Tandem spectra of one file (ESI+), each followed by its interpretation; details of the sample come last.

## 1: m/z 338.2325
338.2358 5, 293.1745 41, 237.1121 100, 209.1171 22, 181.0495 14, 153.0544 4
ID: Tentative composition C19H32NO4+. Retention 10.1 min.
Fragment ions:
- m/z 153.0544 C8H9O3+
- m/z 181.0495 C9H9O4+
- m/z 209.1171 C12H17O3+
- m/z 237.1121 C13H17O4+
- m/z 293.1745 C17H25O4+ (C2H7N lost)
- m/z 338.2358 C19H32NO4+ (precursor)

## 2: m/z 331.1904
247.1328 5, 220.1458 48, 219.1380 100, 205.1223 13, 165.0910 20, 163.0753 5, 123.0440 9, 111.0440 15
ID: Composition C20H27O4+; not identified further. Retention 10.1 min.
Fragment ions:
- m/z 111.0440 C6H7O2+
- m/z 123.0440 C7H7O2+
- m/z 163.0753 C10H11O2+
- m/z 165.0910 C10H13O2+
- m/z 205.1223 C13H17O2+
- m/z 219.1380 C14H19O2+
- m/z 220.1458 C14H20O2+•
- m/z 247.1328 C15H19O3+ (C5H8O lost)

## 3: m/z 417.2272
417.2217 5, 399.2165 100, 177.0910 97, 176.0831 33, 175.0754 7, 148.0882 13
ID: Composition C24H33O6+; not identified further. Retention 10.1 min.
Fragment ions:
- m/z 148.0882 C10H12O+•
- m/z 175.0754 C11H11O2+
- m/z 176.0831 C11H12O2+•
- m/z 177.0910 C11H13O2+
- m/z 399.2165 C24H31O5+ (H2O lost)

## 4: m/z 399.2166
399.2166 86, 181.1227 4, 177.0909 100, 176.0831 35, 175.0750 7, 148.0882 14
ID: Composition C24H31O5+; not identified further. Possibly an in-source product of scan 3. Retention 10.1 min.
Fragment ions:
- m/z 148.0882 C10H12O+•
- m/z 175.0750 C11H11O2+
- m/z 176.0831 C11H12O2+•
- m/z 177.0909 C11H13O2+
- m/z 181.1227 C11H17O2+
- m/z 399.2166 C24H31O5+ (precursor)

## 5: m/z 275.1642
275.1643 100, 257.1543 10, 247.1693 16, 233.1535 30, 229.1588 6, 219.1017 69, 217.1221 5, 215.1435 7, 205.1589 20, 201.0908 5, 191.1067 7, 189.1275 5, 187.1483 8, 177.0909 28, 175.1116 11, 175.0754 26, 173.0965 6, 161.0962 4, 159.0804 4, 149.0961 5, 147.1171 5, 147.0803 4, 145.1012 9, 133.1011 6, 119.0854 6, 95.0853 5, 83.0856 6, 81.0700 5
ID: Composition C17H23O3+; not identified further. Retention 10.1 min.
Fragment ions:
- m/z 81.0700 C6H9+
- m/z 83.0856 C6H11+
- m/z 95.0853 C7H11+
- m/z 119.0854 C9H11+
- m/z 133.1011 C10H13+
- m/z 145.1012 C11H13+
- m/z 147.0803 C10H11O+
- m/z 147.1171 C11H15+
- m/z 149.0961 C10H13O+
- m/z 159.0804 C11H11O+
- m/z 161.0962 C11H13O+
- m/z 173.0965 C12H13O+
- m/z 175.0754 C11H11O2+
- m/z 175.1116 C12H15O+
- m/z 177.0909 C11H13O2+ (C6H10O lost)
- m/z 187.1483 C14H19+ (C3H4O3 lost)
- m/z 189.1275 C13H17O+ (C4H6O2 lost)
- m/z 191.1067 C12H15O2+ (C5H8O lost)
- m/z 201.0908 C13H13O2+ (C4H10O lost)
- m/z 205.1589 C14H21O+ (C3H2O2 lost)
- m/z 215.1435 C15H19O+ (C2H4O2 lost)
- m/z 217.1221 C14H17O2+ (C3H6O lost)
- m/z 219.1017 C13H15O3+ (C4H8 lost)
- m/z 229.1588 C16H21O+ (CH2O2 lost)
- m/z 233.1535 C15H21O2+ (C2H2O lost)
- m/z 247.1693 C16H23O2+ (CO lost)
- m/z 257.1543 C17H21O2+ (H2O lost)
- m/z 275.1643 C17H23O3+ (precursor)

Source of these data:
MS platform: Q Exactive
Sample metadata: run type: blank
Project: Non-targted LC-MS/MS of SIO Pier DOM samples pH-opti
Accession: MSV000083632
